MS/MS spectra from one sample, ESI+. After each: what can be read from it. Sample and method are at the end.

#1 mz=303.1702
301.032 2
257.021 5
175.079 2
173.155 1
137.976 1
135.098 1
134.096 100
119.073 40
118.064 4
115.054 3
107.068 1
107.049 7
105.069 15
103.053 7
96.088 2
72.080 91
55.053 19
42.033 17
The ion is C17H23N2O3+. Confidence 0.94. Eluted at 7.7 min.
Fragment ions: 42.033: C2H4N+ | 55.053: C4H7+ | 72.080: C4H10N+ | 103.053: C8H7+ | 107.049: C7H7O+ | 118.064: C8H8N+ | 119.073: C8H9N+• | 134.096: C9H12N+

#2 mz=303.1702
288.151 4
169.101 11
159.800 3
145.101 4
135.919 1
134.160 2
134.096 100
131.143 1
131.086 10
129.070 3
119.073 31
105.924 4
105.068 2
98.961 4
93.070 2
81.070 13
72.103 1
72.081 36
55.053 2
The ion is C17H23N2O3+. Confidence 0.94. Eluted at 7.8 min.
Fragment ions: 72.081: C4H10N+ | 81.070: C6H9+ | 119.073: C8H9N+• | 131.086: C10H11+ | 134.096: C9H12N+ | 145.101: C11H13+ | 169.101: C13H13+

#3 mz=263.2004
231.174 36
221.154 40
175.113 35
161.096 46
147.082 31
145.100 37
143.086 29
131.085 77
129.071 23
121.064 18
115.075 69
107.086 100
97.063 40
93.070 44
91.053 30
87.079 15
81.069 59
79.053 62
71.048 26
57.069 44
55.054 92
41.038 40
The ion is C17H27O2+. May be an in-source fragment. Confidence 0.99. Eluted at 7.9 min.
Fragment ions: 41.038: C3H5+ | 55.054: C4H7+ | 57.069: C4H9+ | 71.048: C4H7O+ | 79.053: C6H7+ | 81.069: C6H9+ | 91.053: C7H7+ | 93.070: C7H9+ | 107.086: C8H11+ | 115.075: C6H11O2+ | 121.064: C8H9O+ | 131.085: C10H11+ | 143.086: C11H11+ | 145.100: C11H13+ | 161.096: C11H13O+ | 221.154: C14H21O2+ (C3H6 lost) | 231.174: C16H23O+ (CH4O lost)

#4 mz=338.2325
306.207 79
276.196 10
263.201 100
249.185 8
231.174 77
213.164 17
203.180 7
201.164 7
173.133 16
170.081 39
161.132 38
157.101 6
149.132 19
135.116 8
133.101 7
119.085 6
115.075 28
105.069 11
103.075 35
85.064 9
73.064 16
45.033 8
The ion is C19H32NO4+. Confidence 0.99. Eluted at 7.9 min.
Fragment ions: 45.033: C2H5O+ | 73.064: C4H9O+ | 85.064: C5H9O+ | 103.075: C5H11O2+ | 105.069: C8H9+ | 115.075: C6H11O2+ | 119.085: C9H11+ | 133.101: C10H13+ | 135.116: C10H15+ | 149.132: C11H17+ | 157.101: C12H13+ | 161.132: C12H17+ | 170.081: C8H12NO3+ | 173.133: C13H17+ | 201.164: C15H21+ | 203.180: C15H23+ | 213.164: C16H21+ | 231.174: C16H23O+ | 249.185: C16H25O2+ (C3H7NO2 lost) | 263.201: C17H27O2+ (C2H5NO2 lost) | 276.196: C17H26NO2+ (C2H6O2 lost) | 306.207: C18H28NO3+ (CH4O lost)

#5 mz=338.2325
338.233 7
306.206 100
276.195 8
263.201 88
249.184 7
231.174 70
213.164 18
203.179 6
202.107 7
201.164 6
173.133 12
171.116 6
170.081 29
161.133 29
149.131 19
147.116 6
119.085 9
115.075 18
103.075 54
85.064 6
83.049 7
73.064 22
The ion is C19H32NO4+. Confidence 0.99. Eluted at 8.0 min.
Fragment ions: 73.064: C4H9O+ | 83.049: C5H7O+ | 85.064: C5H9O+ | 103.075: C5H11O2+ | 115.075: C6H11O2+ | 119.085: C9H11+ | 147.116: C11H15+ | 149.131: C11H17+ | 161.133: C12H17+ | 170.081: C8H12NO3+ | 171.116: C13H15+ | 173.133: C13H17+ | 201.164: C15H21+ | 202.107: C9H16NO4+ | 203.179: C15H23+ | 213.164: C16H21+ | 231.174: C16H23O+ | 249.184: C16H25O2+ (C3H7NO2 lost) | 263.201: C17H27O2+ (C2H5NO2 lost) | 276.195: C17H26NO2+ (C2H6O2 lost) | 306.206: C18H28NO3+ (CH4O lost) | 338.233: precursor

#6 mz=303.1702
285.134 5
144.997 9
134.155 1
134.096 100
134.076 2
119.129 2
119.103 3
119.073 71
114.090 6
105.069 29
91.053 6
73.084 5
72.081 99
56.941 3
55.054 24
The ion is C17H23N2O3+. Confidence 0.94. Eluted at 7.7 min.
Fragment ions: 55.054: C4H7+ | 72.081: C4H10N+ | 91.053: C7H7+ | 105.069: C8H9+ | 114.090: C6H12NO+ | 119.073: C8H9N+• | 134.096: C9H12N+

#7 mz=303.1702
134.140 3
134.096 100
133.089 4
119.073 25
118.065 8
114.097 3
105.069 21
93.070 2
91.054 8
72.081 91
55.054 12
The ion is C17H23N2O3+. Confidence 0.94. Eluted at 7.8 min.
Fragment ions: 55.054: C4H7+ | 72.081: C4H10N+ | 91.054: C7H7+ | 105.069: C8H9+ | 118.065: C8H8N+ | 119.073: C8H9N+• | 134.096: C9H12N+

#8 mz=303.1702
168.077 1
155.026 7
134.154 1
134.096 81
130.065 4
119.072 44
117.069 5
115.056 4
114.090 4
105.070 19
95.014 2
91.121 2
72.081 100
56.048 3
The ion is C17H23N2O3+. Confidence 0.94. Eluted at 7.8 min.
Fragment ions: 72.081: C4H10N+ | 105.070: C8H9+ | 117.069: C9H9+ | 119.072: C8H9N+• | 134.096: C9H12N+

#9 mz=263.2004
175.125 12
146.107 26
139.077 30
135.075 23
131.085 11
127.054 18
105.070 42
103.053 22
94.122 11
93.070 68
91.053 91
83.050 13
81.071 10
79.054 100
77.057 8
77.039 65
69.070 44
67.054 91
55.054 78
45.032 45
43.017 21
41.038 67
The ion is C17H27O2+. May be an in-source fragment. Confidence 0.99. Possibly an in-source product of scan 4. Eluted at 7.9 min.
Fragment ions: 41.038: C3H5+ | 43.017: C2H3O+ | 55.054: C4H7+ | 67.054: C5H7+ | 69.070: C5H9+ | 77.039: C6H5+ | 79.054: C6H7+ | 83.050: C5H7O+ | 91.053: C7H7+ | 93.070: C7H9+ | 103.053: C8H7+ | 105.070: C8H9+ | 127.054: C10H7+ | 131.085: C10H11+

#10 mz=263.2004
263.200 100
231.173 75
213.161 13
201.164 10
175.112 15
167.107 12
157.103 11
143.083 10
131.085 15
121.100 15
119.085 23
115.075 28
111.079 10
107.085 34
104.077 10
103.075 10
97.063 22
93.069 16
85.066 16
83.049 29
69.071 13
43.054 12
The ion is C17H27O2+. May be an in-source fragment. Confidence 0.99. Eluted at 8.0 min.
Fragment ions: 43.054: C3H7+ | 83.049: C5H7O+ | 85.066: C5H9O+ | 93.069: C7H9+ | 103.075: C5H11O2+ | 107.085: C8H11+ | 111.079: C7H11O+ | 115.075: C6H11O2+ | 119.085: C9H11+ | 121.100: C9H13+ | 131.085: C10H11+ | 167.107: C10H15O2+ (C7H12 lost) | 175.112: C12H15O+ (C5H12O lost) | 201.164: C15H21+ (C2H6O2 lost) | 231.173: C16H23O+ (CH4O lost) | 263.200: precursor

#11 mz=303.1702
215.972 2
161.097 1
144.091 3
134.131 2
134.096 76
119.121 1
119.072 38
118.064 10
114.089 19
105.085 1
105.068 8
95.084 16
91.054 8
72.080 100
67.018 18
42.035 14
The ion is C17H23N2O3+. Confidence 0.94. Eluted at 7.9 min.
Fragment ions: 67.018: C4H3O+ | 72.080: C4H10N+ | 91.054: C7H7+ | 95.084: C7H11+ | 118.064: C8H8N+ | 119.072: C8H9N+• | 134.096: C9H12N+

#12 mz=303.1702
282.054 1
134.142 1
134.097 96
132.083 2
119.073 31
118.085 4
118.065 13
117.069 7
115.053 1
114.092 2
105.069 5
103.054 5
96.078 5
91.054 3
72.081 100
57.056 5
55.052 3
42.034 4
The ion is C17H23N2O3+. Confidence 0.94. Eluted at 7.5 min.
Fragment ions: 72.081: C4H10N+ | 103.054: C8H7+ | 105.069: C8H9+ | 117.069: C9H9+ | 118.065: C8H8N+ | 119.073: C8H9N+• | 134.097: C9H12N+

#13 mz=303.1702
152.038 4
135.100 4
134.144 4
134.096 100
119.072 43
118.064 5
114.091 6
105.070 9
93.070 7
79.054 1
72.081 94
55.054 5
The ion is C17H23N2O3+. Confidence 0.94. Eluted at 7.4 min.
Fragment ions: 55.054: C4H7+ | 72.081: C4H10N+ | 93.070: C7H9+ | 105.070: C8H9+ | 114.091: C6H12NO+ | 119.072: C8H9N+• | 134.096: C9H12N+

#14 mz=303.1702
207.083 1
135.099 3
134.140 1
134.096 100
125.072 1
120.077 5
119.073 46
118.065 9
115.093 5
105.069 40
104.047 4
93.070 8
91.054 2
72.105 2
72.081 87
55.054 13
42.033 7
The ion is C17H23N2O3+. Confidence 0.94. Eluted at 7.6 min.
Fragment ions: 42.033: C2H4N+ | 55.054: C4H7+ | 72.081: C4H10N+ | 93.070: C7H9+ | 118.065: C8H8N+ | 119.073: C8H9N+• | 134.096: C9H12N+

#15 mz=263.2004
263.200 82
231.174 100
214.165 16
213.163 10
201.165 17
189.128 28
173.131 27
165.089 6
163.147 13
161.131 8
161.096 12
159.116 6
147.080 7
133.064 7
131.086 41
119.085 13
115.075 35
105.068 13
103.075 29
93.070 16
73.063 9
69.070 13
The ion is C17H27O2+. May be an in-source fragment. Confidence 0.97. Eluted at 7.9 min.
Fragment ions: 69.070: C5H9+ | 93.070: C7H9+ | 103.075: C5H11O2+ | 115.075: C6H11O2+ | 119.085: C9H11+ | 131.086: C10H11+ | 133.064: C9H9O+ | 147.080: C10H11O+ | 159.116: C12H15+ | 161.096: C11H13O+ | 189.128: C13H17O+ (C4H10O lost) | 213.163: C16H21+ (CH6O2 lost) | 231.174: C16H23O+ (CH4O lost) | 263.200: precursor

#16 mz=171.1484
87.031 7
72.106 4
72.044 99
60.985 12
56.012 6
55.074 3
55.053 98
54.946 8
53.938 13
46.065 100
C9H19N2O+; most likely C9H18N2O as [M+H]+. No structure assigned. Likely class: Organic carbonic acids and derivatives. Confidence 0.98. Eluted at 7.9 min.
Ranked candidates for C9H18N2O [M+H]+: 3-Cyclohexyl-1,1-dimethylurea, CN(C)C(=O)NC1CCCCC1, p=28% | other, p=72%
Fragment ions: 46.065: C2H8N+ | 55.053: C4H7+ | 56.012: C2H2NO+ | 72.044: C3H6NO+ (C6H13N lost)

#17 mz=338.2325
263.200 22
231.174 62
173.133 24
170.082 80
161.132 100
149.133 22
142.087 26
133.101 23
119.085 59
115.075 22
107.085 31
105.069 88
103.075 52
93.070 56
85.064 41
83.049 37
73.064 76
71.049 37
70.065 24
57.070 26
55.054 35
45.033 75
The ion is C19H32NO4+. Confidence 0.92. Eluted at 7.9 min.
Fragment ions: 45.033: C2H5O+ | 55.054: C4H7+ | 57.070: C4H9+ | 70.065: C4H8N+ | 71.049: C4H7O+ | 73.064: C4H9O+ | 83.049: C5H7O+ | 85.064: C5H9O+ | 93.070: C7H9+ | 103.075: C5H11O2+ | 105.069: C8H9+ | 107.085: C8H11+ | 115.075: C6H11O2+ | 119.085: C9H11+ | 133.101: C10H13+ | 142.087: C7H12NO2+ | 149.133: C11H17+ | 161.132: C12H17+ | 170.082: C8H12NO3+ | 173.133: C13H17+ | 231.174: C16H23O+ | 263.200: C17H27O2+ (C2H5NO2 lost)

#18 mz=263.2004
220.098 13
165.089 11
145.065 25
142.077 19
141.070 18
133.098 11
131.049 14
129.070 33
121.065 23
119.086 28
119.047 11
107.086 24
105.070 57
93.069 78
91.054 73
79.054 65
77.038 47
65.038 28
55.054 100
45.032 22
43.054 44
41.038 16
The ion is C17H27O2+. May be an in-source fragment. Confidence 1.00. Eluted at 8.0 min.
Fragment ions: 41.038: C3H5+ | 43.054: C3H7+ | 45.032: C2H5O+ | 55.054: C4H7+ | 65.038: C5H5+ | 77.038: C6H5+ | 79.054: C6H7+ | 91.054: C7H7+ | 93.069: C7H9+ | 105.070: C8H9+ | 107.086: C8H11+ | 119.086: C9H11+ | 121.065: C8H9O+ | 129.070: C10H9+ | 131.049: C9H7O+ | 141.070: C11H9+ | 142.077: C11H10+•

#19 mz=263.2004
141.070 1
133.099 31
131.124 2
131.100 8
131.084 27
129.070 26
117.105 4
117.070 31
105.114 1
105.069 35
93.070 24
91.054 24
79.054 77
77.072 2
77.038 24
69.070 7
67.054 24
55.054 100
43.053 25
The ion is C17H27O2+. May be an in-source fragment. Confidence 1.00. Eluted at 8.0 min.
Fragment ions: 43.053: C3H7+ | 55.054: C4H7+ | 67.054: C5H7+ | 69.070: C5H9+ | 77.038: C6H5+ | 79.054: C6H7+ | 91.054: C7H7+ | 93.070: C7H9+ | 105.069: C8H9+ | 117.070: C9H9+ | 129.070: C10H9+

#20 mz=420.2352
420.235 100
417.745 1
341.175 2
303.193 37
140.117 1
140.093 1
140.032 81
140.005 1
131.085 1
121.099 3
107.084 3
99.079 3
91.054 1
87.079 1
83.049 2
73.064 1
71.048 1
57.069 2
C21H35NNaO6+; most likely C21H35NO6 as [M+Na]+. No structure assigned. Likely class: Carboxylic acids and derivatives. Confidence 0.98. Eluted at 8.0 min.
Fragment ions: 140.032: C4H7NNaO3+ | 303.193: C17H28NaO3+ | 420.235: precursor

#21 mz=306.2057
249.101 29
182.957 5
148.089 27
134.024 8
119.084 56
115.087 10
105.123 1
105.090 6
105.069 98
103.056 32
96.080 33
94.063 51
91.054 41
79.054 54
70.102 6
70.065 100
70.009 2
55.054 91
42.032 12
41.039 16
The ion is C18H28NO3+. May be an in-source fragment. Confidence 0.98. Eluted at 8.0 min.
Fragment ions: 41.039: C3H5+ | 55.054: C4H7+ | 70.065: C4H8N+ | 79.054: C6H7+ | 91.054: C7H7+ | 96.080: C6H10N+ | 105.069: C8H9+ | 105.090: C5H13O2+ | 119.084: C9H11+ | 134.024: C7H4NO2+ | 148.089: C10H12O+•

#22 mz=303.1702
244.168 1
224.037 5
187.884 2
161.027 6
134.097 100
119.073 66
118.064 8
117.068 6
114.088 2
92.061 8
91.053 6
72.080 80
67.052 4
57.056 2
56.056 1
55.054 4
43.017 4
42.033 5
The ion is C17H23N2O3+. Confidence 0.94. Eluted at 7.6 min.
Fragment ions: 42.033: C2H4N+ | 72.080: C4H10N+ | 91.053: C7H7+ | 118.064: C8H8N+ | 119.073: C8H9N+• | 134.097: C9H12N+

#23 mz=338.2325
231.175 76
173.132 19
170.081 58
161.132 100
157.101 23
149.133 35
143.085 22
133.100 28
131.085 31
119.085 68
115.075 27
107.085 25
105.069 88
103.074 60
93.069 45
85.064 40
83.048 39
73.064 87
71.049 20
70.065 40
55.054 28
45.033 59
The ion is C19H32NO4+. Confidence 0.92. Eluted at 8.0 min.
Fragment ions: 45.033: C2H5O+ | 55.054: C4H7+ | 70.065: C4H8N+ | 71.049: C4H7O+ | 73.064: C4H9O+ | 83.048: C5H7O+ | 85.064: C5H9O+ | 93.069: C7H9+ | 103.074: C5H11O2+ | 105.069: C8H9+ | 107.085: C8H11+ | 115.075: C6H11O2+ | 119.085: C9H11+ | 131.085: C10H11+ | 133.100: C10H13+ | 143.085: C11H11+ | 149.133: C11H17+ | 157.101: C12H13+ | 161.132: C12H17+ | 170.081: C8H12NO3+ | 173.132: C13H17+ | 231.175: C16H23O+

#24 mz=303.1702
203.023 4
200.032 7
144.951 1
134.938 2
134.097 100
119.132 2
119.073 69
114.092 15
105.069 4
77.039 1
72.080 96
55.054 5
The ion is C17H23N2O3+. Confidence 0.94. Eluted at 7.5 min.
Fragment ions: 55.054: C4H7+ | 72.080: C4H10N+ | 114.092: C6H12NO+ | 119.073: C8H9N+• | 134.097: C9H12N+

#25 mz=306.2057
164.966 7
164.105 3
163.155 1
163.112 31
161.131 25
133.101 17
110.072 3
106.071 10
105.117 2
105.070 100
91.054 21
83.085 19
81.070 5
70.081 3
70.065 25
The ion is C18H28NO3+. May be an in-source fragment. Confidence 0.95. Eluted at 8.0 min.
Fragment ions: 70.065: C4H8N+ | 81.070: C6H9+ | 83.085: C6H11+ | 91.054: C7H7+ | 105.070: C8H9+ | 133.101: C10H13+ | 161.131: C12H17+ | 163.112: C11H15O+

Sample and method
Sample origin: Aspergillus section Flavi
Mass spectrometer: Agilent Quadrupole Time-of-Flight LC/MS
Medium: Czapek yeast agar (CYA)
Extract: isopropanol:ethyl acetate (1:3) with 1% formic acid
Material: agar culture plugs
Time: 7 days
Dataset: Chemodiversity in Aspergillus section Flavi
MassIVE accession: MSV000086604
